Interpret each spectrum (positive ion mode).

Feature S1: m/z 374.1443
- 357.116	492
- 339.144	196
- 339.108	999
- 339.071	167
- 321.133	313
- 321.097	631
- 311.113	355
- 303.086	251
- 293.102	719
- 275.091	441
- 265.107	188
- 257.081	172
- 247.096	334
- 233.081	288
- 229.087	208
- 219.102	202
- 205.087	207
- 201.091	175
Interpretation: Ion C16H24NO9+, likely [M+NH4]+ of C16H20O9; structure open. Estimated probability 0.97. RT = 2.8 min.
Peak assignments: 201.091 = C13H13O2+ | 205.087 = C12H13O3+ | 219.102 = C13H15O3+ | 229.087 = C14H13O3+ | 233.081 = C13H13O4+ | 247.096 = C14H15O4+ | 257.081 = C15H13O4+ | 265.107 = C14H17O5+ | 275.091 = C15H15O5+ (CH9NO4 lost) | 293.102 = C15H17O6+ (CH7NO3 lost) | 303.086 = C16H15O6+ (H9NO3 lost) | 311.113 = C15H19O7+ (CH5NO2 lost) | 321.097 = C16H17O7+ (2 H2O + NH3 lost) | 339.108 = C16H19O8+ (H2O + NH3 lost)

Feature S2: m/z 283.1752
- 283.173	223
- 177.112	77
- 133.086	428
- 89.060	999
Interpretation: Hexaethylene glycol, C12H26O7, [M+H]+, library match (level 2). SMILES OCCOCCOCCOCCOCCOCCO. RT = 2.9 min.
Peak assignments: 89.060 = C4H9O2+ from *CCOCCO | 133.086 = C6H13O3+ from *CCOCCOCCO | 177.112 = C8H17O4+ from *CCOCCOCCOCCO | 283.173 = C12H27O7+ precursor

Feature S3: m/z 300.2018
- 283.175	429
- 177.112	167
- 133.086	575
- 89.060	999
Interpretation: Best structure, with high confidence: Hexaethylene glycol, OCCOCCOCCOCCOCCOCCO (C12H26O7, [M+NH4]+). Estimated probability 0.95. RT = 3.0 min.
Peak assignments: 89.060 = C4H9O2+ from *CCOCCO | 133.086 = C6H13O3+ from *CCOCCOCCO | 283.175 = C12H27O7+ (NH3 lost)
Chance of each structure for C12H26O7 [M+NH4]+: Hexaethylene glycol, OCCOCCOCCOCCOCCOCCO, p=95% | not listed, p=5%

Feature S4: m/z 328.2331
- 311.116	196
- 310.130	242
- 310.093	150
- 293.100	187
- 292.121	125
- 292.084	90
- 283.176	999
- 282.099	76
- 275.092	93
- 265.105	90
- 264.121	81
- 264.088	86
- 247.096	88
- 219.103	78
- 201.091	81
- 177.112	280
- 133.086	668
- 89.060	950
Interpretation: Ion C14H34NO7+, likely [M+NH4]+ of C14H30O7; structure open. Class: Organooxygen compounds. Estimated probability 0.97. RT = 3.0 min.
Peak assignments: 89.060 = C4H9O2+ | 133.086 = C6H13O3+ | 177.112 = C8H17O4+ | 283.176 = C12H27O7+ (C2H7N lost)

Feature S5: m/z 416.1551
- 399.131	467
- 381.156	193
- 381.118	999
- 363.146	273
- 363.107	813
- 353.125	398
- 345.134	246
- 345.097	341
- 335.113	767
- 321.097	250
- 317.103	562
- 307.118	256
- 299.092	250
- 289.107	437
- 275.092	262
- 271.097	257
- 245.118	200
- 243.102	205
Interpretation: Ion C18H26NO10+, likely [M+NH4]+ of C18H22O10; structure open. Estimated probability 0.97. RT = 3.0 min.
Peak assignments: 243.102 = C15H15O3+ | 245.118 = C15H17O3+ | 271.097 = C16H15O4+ | 275.092 = C15H15O5+ | 289.107 = C16H17O5+ | 299.092 = C17H15O5+ | 307.118 = C16H19O6+ | 317.103 = C17H17O6+ (CH9NO4 lost) | 321.097 = C16H17O7+ (C2H9NO3 lost) | 335.113 = C17H19O7+ (CH7NO3 lost) | 345.097 = C18H17O7+ (H9NO3 lost) | 363.107 = C18H19O8+ (2 H2O + NH3 lost) | 381.118 = C18H21O9+ (H2O + NH3 lost)

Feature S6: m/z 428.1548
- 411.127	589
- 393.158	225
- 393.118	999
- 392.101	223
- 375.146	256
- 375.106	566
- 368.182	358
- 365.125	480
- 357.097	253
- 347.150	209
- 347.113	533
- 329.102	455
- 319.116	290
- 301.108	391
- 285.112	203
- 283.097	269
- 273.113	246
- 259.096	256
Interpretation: Ion C19H26NO10+, likely [M+NH4]+ of C19H22O10; structure open. Estimated probability 0.97. RT = 3.1 min.
Peak assignments: 259.096 = C15H15O4+ | 273.113 = C16H17O4+ | 283.097 = C17H15O4+ | 285.112 = C17H17O4+ | 301.108 = C17H17O5+ | 329.102 = C18H17O6+ (CH9NO4 lost) | 347.113 = C18H19O7+ (CH7NO3 lost) | 357.097 = C19H17O7+ (H9NO3 lost) | 393.118 = C19H21O9+ (H2O + NH3 lost)

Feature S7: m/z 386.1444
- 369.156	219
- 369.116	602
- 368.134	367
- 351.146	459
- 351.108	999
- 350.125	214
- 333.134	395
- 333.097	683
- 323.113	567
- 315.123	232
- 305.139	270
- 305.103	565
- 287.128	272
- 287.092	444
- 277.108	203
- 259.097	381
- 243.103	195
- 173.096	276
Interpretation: Ion formula C17H24NO9+; adduct and structure open. Estimated probability 1.00. RT = 3.1 min.
Peak assignments: 173.096 = C12H13O+ | 243.103 = C15H15O3+ | 259.097 = C15H15O4+ | 277.108 = C15H17O5+ | 287.092 = C16H15O5+ (CH9NO4 lost) | 305.103 = C16H17O6+ (CH7NO3 lost) | 323.113 = C16H19O7+ (CH5NO2 lost) | 333.097 = C17H17O7+ (2 H2O + NH3 lost) | 350.125 = C17H20NO7+ (2 H2O lost) | 351.108 = C17H19O8+ (H2O + NH3 lost) | 368.134 = C17H22NO8+ (H2O lost)

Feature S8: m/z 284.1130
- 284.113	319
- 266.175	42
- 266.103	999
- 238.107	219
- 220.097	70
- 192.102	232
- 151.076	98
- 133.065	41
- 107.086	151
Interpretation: Ion C13H18NO6+, likely [M+H]+ of C13H17NO6; structure open. Estimated probability 0.95. RT = 3.2 min.
Peak assignments: 107.086 = C8H11+ | 133.065 = C9H9O+ | 151.076 = C9H11O2+ | 192.102 = C11H14NO2+ (C2H4O4 lost) | 220.097 = C12H14NO3+ (CH2O2 + H2O lost) | 238.107 = C12H16NO4+ (CH2O2 lost) | 266.103 = C13H16NO5+ (H2O lost) | 284.113 = C13H18NO6+ precursor

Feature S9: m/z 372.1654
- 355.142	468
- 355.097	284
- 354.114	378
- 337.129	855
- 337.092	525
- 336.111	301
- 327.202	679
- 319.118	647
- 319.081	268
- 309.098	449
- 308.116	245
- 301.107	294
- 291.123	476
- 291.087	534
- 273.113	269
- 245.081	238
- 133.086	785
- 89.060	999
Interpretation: Ion formula C17H26NO8+; adduct and structure open. Estimated probability 1.00. RT = 3.3 min.
Peak assignments: 89.060 = C4H9O2+ | 133.086 = C6H13O3+ | 245.081 = C14H13O4+ | 273.113 = C16H17O4+ (CH9NO4 lost) | 291.087 = C15H15O6+ (C2H11NO2 lost) | 291.123 = C16H19O5+ (CH7NO3 lost) | 301.107 = C17H17O5+ (H9NO3 lost) | 309.098 = C15H17O7+ (C2H9NO lost) | 319.118 = C17H19O6+ (2 H2O + NH3 lost) | 337.129 = C17H21O7+ (H2O + NH3 lost)

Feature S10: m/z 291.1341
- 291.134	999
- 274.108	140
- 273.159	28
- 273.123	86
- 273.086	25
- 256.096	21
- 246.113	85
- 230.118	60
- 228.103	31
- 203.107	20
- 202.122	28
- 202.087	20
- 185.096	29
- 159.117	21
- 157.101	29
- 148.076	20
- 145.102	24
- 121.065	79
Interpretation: Ion formula C15H19N2O4+; adduct and structure open. Estimated probability 0.98. RT = 3.3 min.
Peak assignments: 121.065 = C8H9O+ | 145.102 = C11H13+ | 148.076 = C9H10NO+ | 157.101 = C12H13+ | 159.117 = C12H15+ | 185.096 = C13H13O+ | 202.087 = C12H12NO2+ (C3H7NO2 lost) | 202.122 = C13H16NO+ (C2H3NO3 lost) | 203.107 = C13H15O2+ (C2H4N2O2 lost) | 230.118 = C14H16NO2+ (CH3NO2 lost) | 246.113 = C14H16NO3+ (CH3NO lost) | 274.108 = C15H16NO4+ (NH3 lost) | 291.134 = C15H19N2O4+ precursor

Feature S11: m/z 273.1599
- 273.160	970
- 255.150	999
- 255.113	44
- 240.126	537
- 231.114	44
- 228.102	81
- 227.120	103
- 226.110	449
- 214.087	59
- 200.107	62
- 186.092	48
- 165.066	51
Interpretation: Ion formula C16H21N2O2+; adduct and structure open. Estimated probability 1.00. RT = 3.3 min.
Peak assignments: 165.066 = C8H9N2O2+ | 186.092 = C12H12NO+ (C4H9NO lost) | 200.107 = C13H14NO+ (C3H7NO lost) | 214.087 = C13H12NO2+ (C3H9N lost) | 226.110 = C14H14N2O+• | 228.102 = C14H14NO2+ (C2H7N lost) | 240.126 = C15H16N2O+• | 255.150 = C16H19N2O+ (H2O lost) | 273.160 = C16H21N2O2+ precursor

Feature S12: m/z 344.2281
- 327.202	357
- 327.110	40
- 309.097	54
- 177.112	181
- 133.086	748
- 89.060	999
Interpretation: Best structure, with high confidence: heptaethylene glycol, OCCOCCOCCOCCOCCOCCOCCO (C14H30O8, [M+NH4]+). Estimated probability 0.95. RT = 3.4 min.
Peak assignments: 89.060 = C4H9O2+ from *CCOCCO | 133.086 = C6H13O3+ from *CCOCCOCCO | 177.112 = C8H17O4+ from *CCOCCOCCOCCO | 327.202 = C14H31O8+ (NH3 lost)
Chance of each structure for C14H30O8 [M+NH4]+: heptaethylene glycol, OCCOCCOCCOCCOCCOCCOCCO, p=95% | not listed, p=5%

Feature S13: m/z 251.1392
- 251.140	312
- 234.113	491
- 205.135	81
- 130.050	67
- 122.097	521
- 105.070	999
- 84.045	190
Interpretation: Ion C13H19N2O3+, likely [M+H]+ of C13H18N2O3; structure open. Estimated probability 0.99. RT = 3.5 min.
Peak assignments: 84.045 = C4H6NO+ | 105.070 = C8H9+ | 122.097 = C8H12N+ | 130.050 = C5H8NO3+ | 234.113 = C13H16NO3+ (NH3 lost) | 251.140 = C13H19N2O3+ precursor
Chance of each structure for C13H18N2O3 [M+H]+: 2-amino-5-oxo-5-(2-phenylethylamino)pentanoic acid, NC(CCC(=O)NCCc1ccccc1)C(=O)O (in silico), p=23% | not listed, p=77%

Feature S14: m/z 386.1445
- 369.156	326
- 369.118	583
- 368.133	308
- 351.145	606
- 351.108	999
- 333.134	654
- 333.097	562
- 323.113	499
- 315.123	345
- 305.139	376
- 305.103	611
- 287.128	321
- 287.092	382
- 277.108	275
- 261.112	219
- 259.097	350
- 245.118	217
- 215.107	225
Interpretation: Ion C17H24NO9+, likely [M+NH4]+ of C17H20O9; structure open. Estimated probability 0.95. RT = 3.5 min.
Peak assignments: 215.107 = C14H15O2+ | 245.118 = C15H17O3+ | 259.097 = C15H15O4+ | 261.112 = C15H17O4+ | 277.108 = C15H17O5+ | 287.092 = C16H15O5+ (CH9NO4 lost) | 305.103 = C16H17O6+ (CH7NO3 lost) | 323.113 = C16H19O7+ (CH5NO2 lost) | 333.097 = C17H17O7+ (2 H2O + NH3 lost) | 351.108 = C17H19O8+ (H2O + NH3 lost) | 369.118 = C17H21O9+ (NH3 lost)

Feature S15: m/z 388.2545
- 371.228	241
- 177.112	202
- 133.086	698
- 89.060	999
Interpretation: Best structure, with high confidence: Octaethylene glycol, OCCOCCOCCOCCOCCOCCOCCOCCO (C16H34O9, [M+NH4]+). Estimated probability 0.91. RT = 3.6 min.
Peak assignments: 89.060 = C4H9O2+ from *CCOCCO | 133.086 = C6H13O3+ from *CCOCCOCCO | 177.112 = C8H17O4+ from *CCOCCOCCOCCO | 371.228 = C16H35O9+ (NH3 lost)
Chance of each structure for C16H34O9 [M+NH4]+: Octaethylene glycol, OCCOCCOCCOCCOCCOCCOCCOCCO, p=91% | not listed, p=9%

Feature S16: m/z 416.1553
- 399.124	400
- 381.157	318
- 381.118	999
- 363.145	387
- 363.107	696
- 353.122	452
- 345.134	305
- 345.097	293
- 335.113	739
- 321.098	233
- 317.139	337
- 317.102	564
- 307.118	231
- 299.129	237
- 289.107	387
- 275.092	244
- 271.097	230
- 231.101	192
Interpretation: Ion C18H26NO10+, likely [M+NH4]+ of C18H22O10; structure open. Estimated probability 0.99. RT = 3.7 min.
Peak assignments: 231.101 = C14H15O3+ | 271.097 = C16H15O4+ | 275.092 = C15H15O5+ | 289.107 = C16H17O5+ | 307.118 = C16H19O6+ | 317.102 = C17H17O6+ (CH9NO4 lost) | 321.098 = C16H17O7+ (C2H9NO3 lost) | 335.113 = C17H19O7+ (CH7NO3 lost) | 345.097 = C18H17O7+ (H9NO3 lost) | 363.107 = C18H19O8+ (2 H2O + NH3 lost) | 381.118 = C18H21O9+ (H2O + NH3 lost)

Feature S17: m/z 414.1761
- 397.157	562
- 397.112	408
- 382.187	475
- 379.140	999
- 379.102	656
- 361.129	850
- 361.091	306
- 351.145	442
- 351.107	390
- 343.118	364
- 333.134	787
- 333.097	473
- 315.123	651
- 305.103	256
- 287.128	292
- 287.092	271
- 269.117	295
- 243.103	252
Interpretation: Ion C19H28NO9+, likely [M+NH4]+ of C19H24O9; structure open. Estimated probability 0.97. RT = 3.7 min.
Peak assignments: 269.117 = C17H17O3+ | 287.092 = C16H15O5+ | 287.128 = C17H19O4+ | 305.103 = C16H17O6+ | 315.123 = C18H19O5+ (CH9NO4 lost) | 333.097 = C17H17O7+ (C2H11NO2 lost) | 333.134 = C18H21O6+ (CH7NO3 lost) | 343.118 = C19H19O6+ (H9NO3 lost) | 351.107 = C17H19O8+ (C2H9NO lost) | 351.145 = C18H23O7+ (CH5NO2 lost) | 361.129 = C19H21O7+ (2 H2O + NH3 lost) | 379.140 = C19H23O8+ (H2O + NH3 lost)

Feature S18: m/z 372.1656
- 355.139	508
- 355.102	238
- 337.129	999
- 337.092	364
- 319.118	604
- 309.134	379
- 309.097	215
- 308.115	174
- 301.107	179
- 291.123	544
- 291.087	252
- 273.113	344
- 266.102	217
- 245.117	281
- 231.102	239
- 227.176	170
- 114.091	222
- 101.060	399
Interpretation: Ion formula C17H26NO8+; adduct and structure open. Estimated probability 1.00. RT = 3.8 min.
Peak assignments: 101.060 = C5H9O2+ | 231.102 = C14H15O3+ | 245.117 = C15H17O3+ | 266.102 = C13H16NO5+ | 273.113 = C16H17O4+ (CH9NO4 lost) | 291.087 = C15H15O6+ (C2H11NO2 lost) | 291.123 = C16H19O5+ (CH7NO3 lost) | 301.107 = C17H17O5+ (H9NO3 lost) | 309.097 = C15H17O7+ (C2H9NO lost) | 309.134 = C16H21O6+ (CH5NO2 lost) | 319.118 = C17H19O6+ (2 H2O + NH3 lost) | 337.129 = C17H21O7+ (H2O + NH3 lost) | 355.139 = C17H23O8+ (NH3 lost)

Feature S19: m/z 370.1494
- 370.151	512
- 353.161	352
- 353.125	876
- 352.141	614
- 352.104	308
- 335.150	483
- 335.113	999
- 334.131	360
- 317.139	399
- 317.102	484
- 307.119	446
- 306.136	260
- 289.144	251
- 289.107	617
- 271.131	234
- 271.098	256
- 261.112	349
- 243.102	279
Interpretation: Ion formula C17H24NO8+; adduct and structure open. Estimated probability 1.00. RT = 3.8 min.
Peak assignments: 243.102 = C15H15O3+ | 261.112 = C15H17O4+ | 289.107 = C16H17O5+ (CH7NO3 lost) | 307.119 = C16H19O6+ (CH5NO2 lost) | 317.102 = C17H17O6+ (2 H2O + NH3 lost) | 335.113 = C17H19O7+ (H2O + NH3 lost) | 370.151 = C17H24NO8+ precursor

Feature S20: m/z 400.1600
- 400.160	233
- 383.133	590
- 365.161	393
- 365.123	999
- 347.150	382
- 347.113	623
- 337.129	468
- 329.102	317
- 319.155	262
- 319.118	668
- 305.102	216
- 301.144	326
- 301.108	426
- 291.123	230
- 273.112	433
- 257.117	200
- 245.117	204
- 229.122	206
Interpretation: Ion C18H26NO9+, likely [M+NH4]+ of C18H22O9; structure open. Estimated probability 0.98. RT = 3.8 min.
Peak assignments: 229.122 = C15H17O2+ | 245.117 = C15H17O3+ | 257.117 = C16H17O3+ | 273.112 = C16H17O4+ | 291.123 = C16H19O5+ | 301.108 = C17H17O5+ (CH9NO4 lost) | 305.102 = C16H17O6+ (C2H9NO3 lost) | 319.118 = C17H19O6+ (CH7NO3 lost) | 329.102 = C18H17O6+ (H9NO3 lost) | 337.129 = C17H21O7+ (CH5NO2 lost) | 347.113 = C18H19O7+ (2 H2O + NH3 lost) | 365.123 = C18H21O8+ (H2O + NH3 lost) | 400.160 = C18H26NO9+ precursor

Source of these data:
Source given for the study: environmental samples
MS platform: Q Exactive
Extract: solid phase extraction (PPL), methanol
Material: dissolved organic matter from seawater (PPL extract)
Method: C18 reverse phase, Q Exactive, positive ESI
Title: Lab ETNP 2017 and 2018
Repository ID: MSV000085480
